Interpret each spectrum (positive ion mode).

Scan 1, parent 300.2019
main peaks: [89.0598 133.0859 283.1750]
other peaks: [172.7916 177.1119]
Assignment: Best structure, with high confidence: Hexaethylene glycol, OCCOCCOCCOCCOCCOCCO (C12H26O7, [M+NH4]+). Retention time: 1.6 min.
Possible structures for C12H26O7 [M+NH4]+ (probability): Hexaethylene glycol, OCCOCCOCCOCCOCCOCCO 0.94 | none of these 0.06
Peak assignments: 283.1750 C12H27O7+ (loss of NH3) | 133.0859 C6H13O3+ from *CCOCCOCCO | 89.0598 C4H9O2+ from *CCOCCO

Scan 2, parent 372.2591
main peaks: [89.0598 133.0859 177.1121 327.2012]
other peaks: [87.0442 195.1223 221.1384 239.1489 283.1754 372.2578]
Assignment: Likely formula C16H34O8 ([M+NH4]+, ion C16H38NO8+). Class: Organooxygen compounds. Retention time: 2.2 min.
Possible structures for C16H34O8 [M+NH4]+ (probability): CCOCCOCCOCCOCCOCCOCCOCCO 0.20 | none of these 0.80
Peak assignments: 372.2578 C16H38NO8+ (precursor) | 327.2012 C14H31O8+ (loss of C2H7N) | 239.1489 C10H23O6+ (loss of C6H15NO2) | 177.1121 C8H17O4+ (loss of C8H21NO4) | 133.0859 C6H13O3+ | 89.0598 C4H9O2+

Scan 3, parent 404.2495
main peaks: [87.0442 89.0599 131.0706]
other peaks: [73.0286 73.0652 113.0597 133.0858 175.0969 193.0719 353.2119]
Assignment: Ion formula C16H38NO10+; adduct and structure open. Another ion of the same compound would help confirm this. Retention time: 2.4 min.
Peak assignments: 175.0969 C8H15O4+ | 133.0858 C6H13O3+ | 131.0706 C6H11O3+ | 113.0597 C6H9O2+ | 89.0599 C4H9O2+ | 87.0442 C4H7O2+ | 73.0652 C4H9O+ | 73.0286 C3H5O2+

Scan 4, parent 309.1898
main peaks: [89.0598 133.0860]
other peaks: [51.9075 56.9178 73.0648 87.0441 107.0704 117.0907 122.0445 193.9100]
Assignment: Likely formula C14H28O7 ([M+H]+, ion C14H29O7+). Retention time: 2.7 min.
Possible structures (probability): 21-Crown-7, C1COCCOCCOCCOCCOCCOCCO1 as [M+H]+ 0.41 | heptaethylene glycol, OCCOCCOCCOCCOCCOCCOCCO as [M+H-H2O]+ 0.40 | none of these 0.19
Peak assignments: 133.0860 C6H13O3+ (loss of C8H16O4) | 107.0704 C4H11O3+ | 89.0598 C4H9O2+ | 87.0441 C4H7O2+

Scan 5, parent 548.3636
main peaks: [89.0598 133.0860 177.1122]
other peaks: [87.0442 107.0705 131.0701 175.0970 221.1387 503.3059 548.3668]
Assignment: Likely formula C24H50O12 ([M+NH4]+, ion C24H54NO12+). Retention time: 2.9 min.
Possible structures for C24H50O12 [M+NH4]+ (probability): CCOCCOCCOCCOCCOCCOCCOCCOCCOCCOCCOCCO (in silico) 0.13 | none of these 0.87
Peak assignments: 548.3668 C24H54NO12+ (precursor) | 503.3059 C22H47O12+ (loss of C2H7N) | 177.1122 C8H17O4+ | 133.0860 C6H13O3+ | 89.0598 C4H9O2+ | 87.0442 C4H7O2+

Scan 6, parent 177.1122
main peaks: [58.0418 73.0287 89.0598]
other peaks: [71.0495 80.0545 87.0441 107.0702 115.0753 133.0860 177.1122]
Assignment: Ion formula C8H17O4+; adduct and structure open. Retention time: 3.0 min.
Peak assignments: 177.1122 C8H17O4+ (precursor) | 133.0860 C6H13O3+ (loss of C2H4O) | 89.0598 C4H9O2+ (loss of C4H8O2) | 73.0287 C3H5O2+ (loss of C5H12O2)

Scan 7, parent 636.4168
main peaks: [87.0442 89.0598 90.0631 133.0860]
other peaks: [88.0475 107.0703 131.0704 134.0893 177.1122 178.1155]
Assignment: Likely formula C28H58O14 ([M+NH4]+, ion C28H62NO14+). Class: Organooxygen compounds. Retention time: 3.1 min.
Possible structures for C28H58O14 [M+NH4]+ (probability): CCOCCOCCOCCOCCOCCOCCOCCOCCOCCOCCOCCOCCOCCO 0.19 | OCCOCCOCCOCCOCCOCCOCCCCOCCOCCOCCOCCOCCOCCO (in silico) 0.13 | none of these 0.68
Peak assignments: 177.1122 C8H17O4+ | 133.0860 C6H13O3+ | 89.0598 C4H9O2+ | 87.0442 C4H7O2+

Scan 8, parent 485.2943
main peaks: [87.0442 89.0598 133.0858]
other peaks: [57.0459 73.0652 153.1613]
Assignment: Ion formula C22H45O11+; adduct and structure open. Retention time: 3.3 min.
Peak assignments: 133.0858 C6H13O3+ | 89.0598 C4H9O2+ | 87.0442 C4H7O2+ | 73.0652 C4H9O+

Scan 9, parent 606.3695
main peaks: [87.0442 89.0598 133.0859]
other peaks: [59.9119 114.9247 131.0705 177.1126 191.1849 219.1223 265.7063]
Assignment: Likely formula C26H52O14 ([M+NH4]+, ion C26H56NO14+). Class: Carboxylic acids and derivatives. Retention time: 3.4 min.
Possible structures for C26H52O14 [M+NH4]+ (probability): CC(=O)OCCOCCOCCOCCOCCOCCOCCOCCOCCOCCOCCOCCO (in silico) 0.23 | none of these 0.77
Peak assignments: 177.1126 C8H17O4+ | 133.0859 C6H13O3+ | 131.0705 C6H11O3+ | 89.0598 C4H9O2+ | 87.0442 C4H7O2+

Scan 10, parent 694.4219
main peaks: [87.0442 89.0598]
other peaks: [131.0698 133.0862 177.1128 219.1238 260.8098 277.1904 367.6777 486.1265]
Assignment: Likely formula C30H60O16 ([M+NH4]+, ion C30H64NO16+). Retention time: 3.5 min.
Possible structures for C30H60O16 [M+NH4]+ (probability): CC(=O)OCCOCCOCCOCCOCCOCCOCCOCCOCCOCCOCCOCCOCCOCCO (in silico) 0.18 | none of these 0.82
Peak assignments: 133.0862 C6H13O3+ | 89.0598 C4H9O2+ | 87.0442 C4H7O2+

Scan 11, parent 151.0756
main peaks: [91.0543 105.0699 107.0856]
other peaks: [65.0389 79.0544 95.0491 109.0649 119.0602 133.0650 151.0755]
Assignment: Ion formula C9H11O2+; adduct and structure open. Retention time: 4.2 min.
Peak assignments: 151.0755 C9H11O2+ (precursor) | 133.0650 C9H9O+ (loss of H2O) | 109.0649 C7H9O+ (loss of C2H2O) | 107.0856 C8H11+ (loss of CO2) | 105.0699 C8H9+ (loss of CH2O2) | 91.0543 C7H7+ (loss of C2H4O2) | 79.0544 C6H7+ (loss of C3H4O2)

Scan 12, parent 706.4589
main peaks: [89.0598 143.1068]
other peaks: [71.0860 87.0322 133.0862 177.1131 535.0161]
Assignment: Likely formula C32H64O15 ([M+NH4]+, ion C32H68NO15+). Retention time: 4.6 min.
Possible structures for C32H64O15 [M+NH4]+ (probability): CCCCCC(=O)OCCOCCOCCOCCOCCOCCOCCOCCOCCOCCOCCOCCOCCO (in silico) 0.18 | none of these 0.82
Peak assignments: 143.1068 C8H15O2+ | 133.0862 C6H13O3+ | 89.0598 C4H9O2+

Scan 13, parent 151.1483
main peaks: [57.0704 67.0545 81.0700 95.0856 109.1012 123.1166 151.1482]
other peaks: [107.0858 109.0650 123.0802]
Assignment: Ion formula C11H19+; adduct and structure open. Retention time: 4.8 min.
Peak assignments: 151.1482 C11H19+ (precursor) | 123.1166 C9H15+ (loss of C2H4) | 109.1012 C8H13+ (loss of C3H6) | 107.0858 C8H11+ (loss of C3H8) | 95.0856 C7H11+ (loss of C4H8) | 81.0700 C6H9+ (loss of C5H10) | 67.0545 C5H7+ (loss of C6H12) | 57.0704 C4H9+ (loss of C7H10)

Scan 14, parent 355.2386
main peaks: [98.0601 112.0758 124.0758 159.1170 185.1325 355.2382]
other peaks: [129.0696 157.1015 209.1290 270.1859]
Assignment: Tentative composition C22H31N2O2+. Retention time: 4.9 min.
Peak assignments: 355.2382 C22H31N2O2+ (precursor) | 270.1859 C18H24NO+ (loss of C4H7NO) | 209.1290 C11H17N2O2+ (loss of C11H14) | 185.1325 C14H17+ (loss of C8H14N2O2) | 159.1170 C12H15+ (loss of C10H16N2O2) | 157.1015 C12H13+ (loss of C10H18N2O2) | 129.0696 C10H9+ | 124.0758 C7H10NO+ | 112.0758 C6H10NO+ | 98.0601 C5H8NO+

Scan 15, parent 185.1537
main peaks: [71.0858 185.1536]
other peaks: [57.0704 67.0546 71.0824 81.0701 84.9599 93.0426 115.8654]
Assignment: Likely formula C11H20O2 ([M+H]+, ion C11H21O2+). Retention time: 5.7 min.
Possible structures for C11H20O2 [M+H]+ (probability): ethenyl nonanoate, C=COC(=O)CCCCCCCC 0.43 | none of these 0.57
Peak assignments: 185.1536 C11H21O2+ (precursor) | 81.0701 C6H9+ (loss of C5H12O2) | 71.0858 C5H11+ (loss of C6H10O2) | 67.0546 C5H7+ (loss of C6H14O2) | 57.0704 C4H9+ (loss of C7H12O2)

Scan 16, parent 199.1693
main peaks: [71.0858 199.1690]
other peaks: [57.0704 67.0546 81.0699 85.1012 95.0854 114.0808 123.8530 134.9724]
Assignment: Ion formula C12H23O2+; adduct and structure open. Retention time: 6.0 min.
Peak assignments: 199.1690 C12H23O2+ (precursor) | 95.0854 C7H11+ (loss of C5H12O2) | 85.1012 C6H13+ (loss of C6H10O2) | 81.0699 C6H9+ (loss of C6H14O2) | 71.0858 C5H11+ (loss of C7H12O2) | 67.0546 C5H7+ (loss of C7H16O2) | 57.0704 C4H9+ (loss of C8H14O2)

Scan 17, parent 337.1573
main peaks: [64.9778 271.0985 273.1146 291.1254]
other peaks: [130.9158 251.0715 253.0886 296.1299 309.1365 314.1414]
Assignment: Not annotated. Retention time: 6.8 min.

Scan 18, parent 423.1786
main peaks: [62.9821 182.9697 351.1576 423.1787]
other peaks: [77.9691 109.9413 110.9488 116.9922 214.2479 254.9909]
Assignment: Unassigned. Retention time: 7.1 min.

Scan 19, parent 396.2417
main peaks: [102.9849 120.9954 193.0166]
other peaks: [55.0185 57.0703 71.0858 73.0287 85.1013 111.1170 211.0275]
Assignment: Likely formula C18H34O6S ([M+NH4]+, ion C18H38NO6S+). Retention time: 7.1 min.
Possible structures for C18H34O6S [M+NH4]+ (probability): CCCCCCCCCCCCOC(=O)CCS(=O)(=O)CCC(=O)O (in silico) 0.17 | none of these 0.83
Peak assignments: 211.0275 C6H11O6S+ (loss of C12H27N) | 193.0166 C6H9O5S+ | 120.9954 C3H5O3S+ | 102.9849 C3H3O2S+ | 73.0287 C3H5O2+ | 71.0858 C5H11+ | 57.0703 C4H9+

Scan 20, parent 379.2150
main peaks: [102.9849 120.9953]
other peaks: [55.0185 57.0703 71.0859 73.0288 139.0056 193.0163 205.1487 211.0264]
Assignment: Likely formula C18H34O6S ([M+H]+, ion C18H35O6S+). Retention time: 7.1 min.
Possible structures for C18H34O6S [M+H]+ (probability): CCCCCCCCCCCCOC(=O)CCS(=O)(=O)CCC(=O)O (in silico) 0.22 | none of these 0.78
Peak assignments: 193.0163 C6H9O5S+ (loss of C12H26O) | 120.9953 C3H5O3S+ | 102.9849 C3H3O2S+ | 73.0288 C3H5O2+ | 71.0859 C5H11+ | 57.0703 C4H9+

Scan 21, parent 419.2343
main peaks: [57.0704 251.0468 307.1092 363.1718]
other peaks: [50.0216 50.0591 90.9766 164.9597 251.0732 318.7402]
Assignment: Ion formula C24H36O4P+; adduct and structure open. Possibly formed in the source. Retention time: 7.6 min.
Peak assignments: 363.1718 C20H28O4P+ (loss of C4H8) | 307.1092 C16H20O4P+ (loss of C8H16) | 251.0468 C12H12O4P+ (loss of C12H24) | 57.0704 C4H9+

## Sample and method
Source given for the study: environmental samples
MS platform: Q Exactive
Study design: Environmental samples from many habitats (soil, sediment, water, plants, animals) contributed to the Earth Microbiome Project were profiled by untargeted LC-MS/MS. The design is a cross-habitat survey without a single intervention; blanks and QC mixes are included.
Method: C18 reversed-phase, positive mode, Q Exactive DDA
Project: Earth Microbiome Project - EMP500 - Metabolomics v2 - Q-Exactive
